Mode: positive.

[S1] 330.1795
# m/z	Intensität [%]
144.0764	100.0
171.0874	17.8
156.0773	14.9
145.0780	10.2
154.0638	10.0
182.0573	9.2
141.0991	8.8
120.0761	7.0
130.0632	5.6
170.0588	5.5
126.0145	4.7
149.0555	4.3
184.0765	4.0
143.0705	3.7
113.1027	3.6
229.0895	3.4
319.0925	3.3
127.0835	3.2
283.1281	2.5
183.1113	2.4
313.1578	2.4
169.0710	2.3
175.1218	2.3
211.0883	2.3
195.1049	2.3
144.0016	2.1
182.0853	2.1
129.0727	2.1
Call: C18H24N3O3+; most likely C18H23N3O3 as [M+H]+. No structure assigned. Class: Carboxylic acids and derivatives. Eluted at 3.2 min.
Ranked candidates for C18H23N3O3 [M+H]+: CC(C)CC(NC(=O)C1Cc2c([nH]c3ccccc23)CN1)C(=O)O (in silico) 10% | CCC(C)C(NC(=O)C1Cc2c([nH]c3ccccc23)CN1)C(=O)O (in silico) 3% | not listed 87%
Peaks: m/z 120.0761 C3H10N3O2+ | m/z 130.0632 C9H8N+ | m/z 144.0764 C5H10N3O2+ | m/z 154.0638 C11H8N+ | m/z 156.0773 C6H10N3O2+ | m/z 170.0588 C11H8NO+ | m/z 182.0573 C7H8N3O3+ | m/z 184.0765 C12H10NO+

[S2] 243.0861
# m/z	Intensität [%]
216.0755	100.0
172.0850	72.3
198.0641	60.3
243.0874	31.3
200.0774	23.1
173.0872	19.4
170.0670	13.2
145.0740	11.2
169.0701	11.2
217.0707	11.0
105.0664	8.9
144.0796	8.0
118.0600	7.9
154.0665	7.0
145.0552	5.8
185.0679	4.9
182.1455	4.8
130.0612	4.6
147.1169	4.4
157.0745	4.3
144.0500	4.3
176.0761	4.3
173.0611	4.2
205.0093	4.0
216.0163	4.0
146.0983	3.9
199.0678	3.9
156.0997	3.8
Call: Tentative: lumichrome (C12H10N4O2, [M+H]+), Oc1nc(O)nc2nc3cc(C)c(C)cc3nc12, or a close isomer. Eluted at 3.4 min.
Peaks: m/z 145.0740 C9H9N2+ | m/z 157.0745 C10H9N2+ | m/z 172.0850 C10H10N3+ | m/z 198.0641 C11H8N3O+ | m/z 216.0755 C11H10N3O2+ | m/z 243.0874 C12H11N4O2+ precursor

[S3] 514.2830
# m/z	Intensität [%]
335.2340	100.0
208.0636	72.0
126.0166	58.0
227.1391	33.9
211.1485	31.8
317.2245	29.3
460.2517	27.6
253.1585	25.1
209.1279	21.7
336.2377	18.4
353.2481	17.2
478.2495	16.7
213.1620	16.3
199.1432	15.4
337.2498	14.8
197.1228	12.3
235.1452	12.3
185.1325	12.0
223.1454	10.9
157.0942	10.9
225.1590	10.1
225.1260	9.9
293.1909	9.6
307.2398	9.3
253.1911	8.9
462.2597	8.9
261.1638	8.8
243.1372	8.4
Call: The ion is C26H44NO7S+. Class: Steroids and steroid derivatives. Eluted at 3.9 min.
Peaks: m/z 126.0166 C5H4NO3+ | m/z 185.1325 C14H17+ | m/z 208.0636 C7H14NO4S+ | m/z 211.1485 C16H19+ | m/z 213.1620 C16H21+ | m/z 223.1454 C17H19+ | m/z 225.1260 C16H17O+ | m/z 235.1452 C18H19+ | m/z 243.1372 C16H19O2+ | m/z 253.1585 C18H21O+ | m/z 293.1909 C18H29OS+ | m/z 307.2398 C23H31+ | m/z 317.2245 C24H29+ | m/z 335.2340 C24H31O+ | m/z 337.2498 C24H33O+ | m/z 460.2517 C26H38NO4S+

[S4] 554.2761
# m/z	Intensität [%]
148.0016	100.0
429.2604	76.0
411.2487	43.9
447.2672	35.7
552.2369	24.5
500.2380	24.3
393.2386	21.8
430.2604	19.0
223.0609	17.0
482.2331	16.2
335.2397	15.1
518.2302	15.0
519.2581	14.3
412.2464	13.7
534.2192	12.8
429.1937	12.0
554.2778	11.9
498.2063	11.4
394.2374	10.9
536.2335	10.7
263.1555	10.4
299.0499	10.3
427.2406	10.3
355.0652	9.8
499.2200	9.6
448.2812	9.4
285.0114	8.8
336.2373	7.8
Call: C26H45NNaO8S+; most likely C26H45NO8S as [M+Na]+. No structure assigned. Eluted at 4.0 min.
Peaks: m/z 447.2672 C24H40NaO6+ | m/z 554.2778 C26H45NNaO8S+ precursor

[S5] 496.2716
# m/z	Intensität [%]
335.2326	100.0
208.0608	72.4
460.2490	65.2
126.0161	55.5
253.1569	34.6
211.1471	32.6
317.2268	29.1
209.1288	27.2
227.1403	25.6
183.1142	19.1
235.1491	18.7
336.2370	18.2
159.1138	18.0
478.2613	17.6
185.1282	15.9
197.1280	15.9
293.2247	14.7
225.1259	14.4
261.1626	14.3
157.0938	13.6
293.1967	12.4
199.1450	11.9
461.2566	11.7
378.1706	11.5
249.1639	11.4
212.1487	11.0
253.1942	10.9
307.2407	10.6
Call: The ion is C26H42NO6S+. Class: Steroids and steroid derivatives. Eluted at 4.0 min.
Peaks: m/z 208.0608 C10H10NO4+ | m/z 211.1471 C16H19+ | m/z 225.1259 C16H17O+ | m/z 227.1403 C16H19O+ | m/z 253.1569 C18H21O+ | m/z 253.1942 C19H25+ | m/z 261.1626 C20H21+ | m/z 293.1967 C14H29O6+ | m/z 293.2247 C22H29+ | m/z 307.2407 C23H31+ | m/z 335.2326 C24H31O+ | m/z 378.1706 C20H28NO4S+ | m/z 460.2490 C26H38NO4S+ | m/z 478.2613 C26H40NO5S+

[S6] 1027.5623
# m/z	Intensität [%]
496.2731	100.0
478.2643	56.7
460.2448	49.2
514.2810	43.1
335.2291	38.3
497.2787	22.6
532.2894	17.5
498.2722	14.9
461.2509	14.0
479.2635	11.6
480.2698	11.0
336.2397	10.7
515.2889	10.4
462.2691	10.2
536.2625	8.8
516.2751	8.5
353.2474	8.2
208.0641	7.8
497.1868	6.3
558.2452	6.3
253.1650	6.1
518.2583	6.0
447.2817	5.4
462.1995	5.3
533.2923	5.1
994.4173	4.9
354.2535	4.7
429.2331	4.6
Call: The ion is C52H87N2O14S2+. Class: Steroids and steroid derivatives. Eluted at 4.1 min.
Peaks: m/z 208.0641 C7H14NO4S+ | m/z 253.1650 C11H25O6+ | m/z 460.2448 C29H34NO4+

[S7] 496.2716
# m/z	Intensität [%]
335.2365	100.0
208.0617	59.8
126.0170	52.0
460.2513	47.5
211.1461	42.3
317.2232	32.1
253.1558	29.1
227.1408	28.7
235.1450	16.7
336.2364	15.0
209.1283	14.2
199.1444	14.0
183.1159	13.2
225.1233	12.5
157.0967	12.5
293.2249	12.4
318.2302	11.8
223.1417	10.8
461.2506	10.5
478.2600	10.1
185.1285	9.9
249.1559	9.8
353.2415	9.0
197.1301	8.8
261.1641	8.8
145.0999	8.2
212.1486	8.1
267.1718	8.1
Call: The ion is C26H42NO6S+. Eluted at 4.1 min.
Peaks: m/z 126.0170 C5H4NO3+ | m/z 145.0999 C11H13+ | m/z 183.1159 C14H15+ | m/z 197.1301 C15H17+ | m/z 211.1461 C16H19+ | m/z 227.1408 C16H19O+ | m/z 235.1450 C18H19+ | m/z 253.1558 C18H21O+ | m/z 267.1718 C19H23O+ | m/z 293.2249 C22H29+ | m/z 317.2232 C24H29+ | m/z 318.2302 C16H32NO5+ | m/z 460.2513 C26H38NO4S+ | m/z 478.2600 C26H40NO5S+

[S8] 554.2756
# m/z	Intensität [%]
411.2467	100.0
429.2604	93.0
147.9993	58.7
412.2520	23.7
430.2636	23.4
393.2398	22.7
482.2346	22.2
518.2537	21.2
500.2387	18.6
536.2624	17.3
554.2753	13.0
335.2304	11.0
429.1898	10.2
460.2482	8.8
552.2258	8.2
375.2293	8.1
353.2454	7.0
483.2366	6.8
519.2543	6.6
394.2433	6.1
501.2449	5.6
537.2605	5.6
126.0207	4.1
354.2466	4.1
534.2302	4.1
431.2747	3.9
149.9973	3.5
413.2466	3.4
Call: The ion is C26H45NNaO8S+. Eluted at 4.1 min.
Peaks: m/z 126.0207 C2H8NO3S+ | m/z 147.9993 C5H3NNaO3+ | m/z 536.2624 C26H43NNaO7S+ | m/z 554.2753 C26H45NNaO8S+ precursor

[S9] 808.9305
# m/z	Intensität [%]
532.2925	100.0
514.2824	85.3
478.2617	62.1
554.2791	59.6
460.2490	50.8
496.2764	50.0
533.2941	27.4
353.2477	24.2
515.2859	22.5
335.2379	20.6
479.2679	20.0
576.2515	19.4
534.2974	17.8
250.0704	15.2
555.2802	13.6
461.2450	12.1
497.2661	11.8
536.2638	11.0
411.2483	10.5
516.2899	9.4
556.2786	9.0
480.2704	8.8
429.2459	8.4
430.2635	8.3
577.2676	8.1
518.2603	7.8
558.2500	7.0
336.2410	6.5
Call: No confident match or formula. Eluted at 4.1 min.

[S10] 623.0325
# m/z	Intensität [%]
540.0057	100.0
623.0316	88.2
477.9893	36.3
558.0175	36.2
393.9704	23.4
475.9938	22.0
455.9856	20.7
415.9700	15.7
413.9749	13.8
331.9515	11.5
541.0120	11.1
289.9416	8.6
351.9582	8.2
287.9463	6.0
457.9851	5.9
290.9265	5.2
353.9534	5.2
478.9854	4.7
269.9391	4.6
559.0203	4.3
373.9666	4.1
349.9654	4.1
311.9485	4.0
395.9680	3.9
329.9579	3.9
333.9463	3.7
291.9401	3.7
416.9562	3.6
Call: Not annotated. Eluted at 4.3 min.

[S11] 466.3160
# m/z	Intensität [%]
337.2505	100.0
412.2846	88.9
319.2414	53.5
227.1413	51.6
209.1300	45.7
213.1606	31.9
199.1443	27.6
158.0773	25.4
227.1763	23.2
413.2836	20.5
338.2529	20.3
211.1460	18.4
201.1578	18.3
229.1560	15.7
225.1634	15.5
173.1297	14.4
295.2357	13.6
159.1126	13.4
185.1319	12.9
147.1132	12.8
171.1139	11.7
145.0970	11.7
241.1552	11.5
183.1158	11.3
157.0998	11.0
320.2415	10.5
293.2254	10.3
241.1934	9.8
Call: [M+H]+ of C26H43NO6. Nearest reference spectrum glycocholic acid, CC(CCC(=O)NCC(=O)O)C1CCC2C3C(O)CC4CC(O)CCC4(C)C3CC(O)C12C; the fit is partial, so an isomer is as likely. (Steroids and steroid derivatives). Eluted at 4.5 min.
Peaks: m/z 157.0998 C12H13+ | m/z 183.1158 C14H15+ | m/z 185.1319 C14H17+ | m/z 209.1300 C16H17+ | m/z 211.1460 C16H19+ | m/z 225.1634 C17H21+ | m/z 227.1413 C16H19O+ | m/z 229.1560 C16H21O+ | m/z 241.1934 C18H25+ | m/z 319.2414 C24H31+ | m/z 320.2415 C16H34NO5+ | m/z 337.2505 C24H33O+ | m/z 412.2846 C26H38NO3+

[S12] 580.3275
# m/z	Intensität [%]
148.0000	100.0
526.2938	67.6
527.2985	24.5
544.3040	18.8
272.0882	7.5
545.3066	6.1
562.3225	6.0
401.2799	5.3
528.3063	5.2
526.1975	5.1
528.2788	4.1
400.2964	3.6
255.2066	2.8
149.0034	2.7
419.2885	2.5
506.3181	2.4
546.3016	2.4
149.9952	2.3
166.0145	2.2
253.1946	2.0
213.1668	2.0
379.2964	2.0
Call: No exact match. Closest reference: (((3a,7a,14a)-3,7,14-trihydroxy-24-oxocholan-24-yl)amino)ethanesulfonic acid, CC(CCC(=O)NCCS(=O)(=O)O)C1CCC2(O)C3C(O)CC4CC(O)CCC4(C)C3CCC12C ([M+Na]+ 538.2809), shifted by +42.0470 (+C3H6). Formula C29H51NO7S, [M+Na]+. The formula is firmer than the structure. Eluted at 4.9 min.
Peaks: m/z 148.0000 C5H3NNaO3+ | m/z 506.3181 C25H48NO7S+

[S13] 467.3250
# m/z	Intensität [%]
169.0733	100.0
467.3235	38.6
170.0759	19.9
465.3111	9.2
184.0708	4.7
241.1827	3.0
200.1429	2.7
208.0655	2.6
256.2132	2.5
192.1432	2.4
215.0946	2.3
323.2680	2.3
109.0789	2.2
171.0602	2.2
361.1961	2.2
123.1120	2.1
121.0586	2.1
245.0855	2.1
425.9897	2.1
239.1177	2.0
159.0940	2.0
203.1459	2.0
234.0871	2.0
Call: No confident match or formula. Eluted at 5.3 min.

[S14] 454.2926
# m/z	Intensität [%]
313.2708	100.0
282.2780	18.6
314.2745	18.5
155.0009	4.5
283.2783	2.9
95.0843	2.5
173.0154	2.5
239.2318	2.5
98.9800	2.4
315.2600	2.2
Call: LPE 16:0, C21H44NO7P, [M+H]+; lysophosphatidylethanolamine by its class-specific fragments. Eluted at 5.8 min.
Peaks: m/z 282.2780 C18H36NO+ | m/z 313.2708 C19H37O3+

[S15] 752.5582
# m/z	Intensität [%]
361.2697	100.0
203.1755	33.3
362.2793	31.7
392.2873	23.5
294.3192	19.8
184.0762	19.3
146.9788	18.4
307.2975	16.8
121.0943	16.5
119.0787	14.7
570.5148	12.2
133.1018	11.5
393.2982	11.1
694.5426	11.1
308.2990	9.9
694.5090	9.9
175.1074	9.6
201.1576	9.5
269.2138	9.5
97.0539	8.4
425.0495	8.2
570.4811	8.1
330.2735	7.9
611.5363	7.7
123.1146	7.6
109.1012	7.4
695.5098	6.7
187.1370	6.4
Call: The ion is C43H79NO7P+. Class: Glycerophospholipids. Eluted at 6.7 min.
Peaks: m/z 109.1012 C8H13+ | m/z 133.1018 C10H13+ | m/z 184.0762 C12H10NO+ | m/z 307.2975 C21H39O+ | m/z 361.2697 C23H37O3+ | m/z 362.2793 C19H41NO3P+ | m/z 392.2873 C20H43NO4P+ | m/z 393.2982 C24H41O4+ | m/z 611.5363 C41H71O3+ | m/z 694.5090 C40H73NO6P+

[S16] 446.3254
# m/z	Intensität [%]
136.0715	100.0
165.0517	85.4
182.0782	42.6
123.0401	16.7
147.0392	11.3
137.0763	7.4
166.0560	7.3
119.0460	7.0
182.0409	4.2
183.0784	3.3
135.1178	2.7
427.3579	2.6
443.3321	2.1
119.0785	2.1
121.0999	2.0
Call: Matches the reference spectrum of FA 18:1 amide of tyrosine: C27H43NO4, ion [M+H]+. Eluted at 6.9 min.
Peaks: m/z 121.0999 C9H13+ | m/z 135.1178 C10H15+ | m/z 183.0784 C13H11O+

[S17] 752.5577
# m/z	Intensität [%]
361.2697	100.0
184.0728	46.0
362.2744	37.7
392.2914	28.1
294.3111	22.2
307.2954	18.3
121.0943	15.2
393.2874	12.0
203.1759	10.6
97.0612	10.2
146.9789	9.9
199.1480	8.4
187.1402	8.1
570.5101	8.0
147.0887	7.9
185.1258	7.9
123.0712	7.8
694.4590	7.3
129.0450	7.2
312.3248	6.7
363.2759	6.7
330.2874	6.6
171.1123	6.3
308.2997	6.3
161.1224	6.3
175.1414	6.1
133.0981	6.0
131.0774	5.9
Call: The ion is C43H79NO7P+. Class: Glycerophospholipids. Eluted at 7.0 min.
Peaks: m/z 184.0728 C5H15NO4P+ | m/z 199.1480 C15H19+ | m/z 307.2954 C21H39O+ | m/z 312.3248 C20H42NO+ | m/z 361.2697 C23H37O3+

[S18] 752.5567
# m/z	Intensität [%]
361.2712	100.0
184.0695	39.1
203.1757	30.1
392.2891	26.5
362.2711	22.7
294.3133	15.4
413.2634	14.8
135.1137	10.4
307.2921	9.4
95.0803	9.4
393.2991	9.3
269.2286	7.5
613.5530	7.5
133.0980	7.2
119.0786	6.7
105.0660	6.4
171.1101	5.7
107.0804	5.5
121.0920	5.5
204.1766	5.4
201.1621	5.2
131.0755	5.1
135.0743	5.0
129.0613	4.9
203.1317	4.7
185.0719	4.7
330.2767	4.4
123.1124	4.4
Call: The ion is C43H79NO7P+. Class: Glycerophospholipids. Eluted at 8.1 min.
Peaks: m/z 201.1621 C15H21+ | m/z 269.2286 C20H29+ | m/z 294.3133 C20H40N+ | m/z 330.2767 C22H36NO+ | m/z 361.2712 C23H37O3+ | m/z 362.2711 C22H36NO3+ | m/z 392.2891 C20H43NO4P+ | m/z 393.2991 C24H41O4+

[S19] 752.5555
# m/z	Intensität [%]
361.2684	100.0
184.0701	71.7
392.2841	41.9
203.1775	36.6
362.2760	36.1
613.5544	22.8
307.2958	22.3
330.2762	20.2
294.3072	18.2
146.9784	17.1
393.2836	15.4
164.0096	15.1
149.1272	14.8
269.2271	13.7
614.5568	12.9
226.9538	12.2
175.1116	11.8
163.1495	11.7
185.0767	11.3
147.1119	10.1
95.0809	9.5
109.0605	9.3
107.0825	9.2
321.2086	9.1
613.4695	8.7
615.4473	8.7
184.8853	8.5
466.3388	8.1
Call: The ion is C43H79NO7P+. Class: Glycerophospholipids. Eluted at 8.7 min.
Peaks: m/z 163.1495 C12H19+ | m/z 164.0096 C4H7NO4P+ | m/z 175.1116 C12H15O+ | m/z 203.1775 C15H23+ | m/z 269.2271 C20H29+ | m/z 307.2958 C21H39O+ | m/z 466.3388 C27H49NO3P+ | m/z 613.5544 C41H73O3+

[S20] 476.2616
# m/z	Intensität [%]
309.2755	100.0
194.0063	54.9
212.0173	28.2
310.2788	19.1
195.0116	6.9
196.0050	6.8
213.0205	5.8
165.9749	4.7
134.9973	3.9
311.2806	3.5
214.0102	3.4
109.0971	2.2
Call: C27H42NO2S2+; most likely C27H41NO2S2 as [M+H]+. No structure assigned. Class: Benzothiazoles. Eluted at 9.0 min.
Ranked candidates for C27H41NO2S2 [M+H]+: CCCCCCCCC=CCCCCCCCC(=O)OCCSc1nc2ccccc2s1 (in silico) 22% | not listed 78%
Peaks: m/z 309.2755 C20H37O2+

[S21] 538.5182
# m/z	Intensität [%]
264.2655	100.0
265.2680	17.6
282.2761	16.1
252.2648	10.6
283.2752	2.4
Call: [M+H]+ of Cer 18:1;O2/16:0, C34H67NO3 (rule-based lipid annotation). Double-bond positions are not determined. Eluted at 9.3 min.
Peaks: m/z 264.2655 C18H34N+ | m/z 282.2761 C18H36NO+

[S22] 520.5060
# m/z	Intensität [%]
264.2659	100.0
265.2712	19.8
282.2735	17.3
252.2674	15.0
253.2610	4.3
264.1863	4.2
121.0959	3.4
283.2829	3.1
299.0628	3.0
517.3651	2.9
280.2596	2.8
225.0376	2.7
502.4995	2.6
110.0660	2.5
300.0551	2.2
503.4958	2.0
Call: Fragments are those of a ceramide. Mass fits Cer 18:1;O2/16:0, C34H67NO3, as [M+H-H2O]+. Eluted at 9.4 min.
Peaks: m/z 252.2674 C17H34N+ | m/z 264.2659 C18H34N+

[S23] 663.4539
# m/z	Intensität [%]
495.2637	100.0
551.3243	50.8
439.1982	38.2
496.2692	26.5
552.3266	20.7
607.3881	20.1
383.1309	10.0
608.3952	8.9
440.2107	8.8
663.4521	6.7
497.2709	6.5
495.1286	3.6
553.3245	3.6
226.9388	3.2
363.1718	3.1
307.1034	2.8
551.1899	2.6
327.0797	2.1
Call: Putatively Tris(2,4-di-tert-butylphenyl)phosphate (C42H63O4P, [M+H]+): C(C)(C)(C)c1cc(C(C)(C)C)ccc1OP(=O)(Oc1ccc(C(C)(C)C)cc1C(C)(C)C)Oc1ccc(C(C)(C)C)cc1C(C)(C)C. Eluted at 9.8 min.
Peaks: m/z 495.2637 C30H40O4P+ | m/z 551.3243 C34H48O4P+ | m/z 607.3881 C38H56O4P+ | m/z 663.4521 C42H64O4P+ precursor

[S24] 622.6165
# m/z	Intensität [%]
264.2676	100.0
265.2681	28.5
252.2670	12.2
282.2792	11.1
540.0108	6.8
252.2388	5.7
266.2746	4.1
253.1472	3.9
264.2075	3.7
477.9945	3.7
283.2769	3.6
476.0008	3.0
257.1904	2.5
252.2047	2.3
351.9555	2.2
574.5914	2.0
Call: C40H80NO3+; most likely C40H79NO3 as [M+H]+. No structure assigned. Class: Sphingolipids. Eluted at 11.5 min.
Peaks: m/z 252.2670 C17H34N+ | m/z 264.2676 C18H34N+ | m/z 282.2792 C18H36NO+

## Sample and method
Source given for the study: animalia
Instrument: maXis
Preparation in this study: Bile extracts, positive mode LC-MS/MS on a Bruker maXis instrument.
Method: positive mode LC-MS/MS, maXis
Material: bile
Dataset: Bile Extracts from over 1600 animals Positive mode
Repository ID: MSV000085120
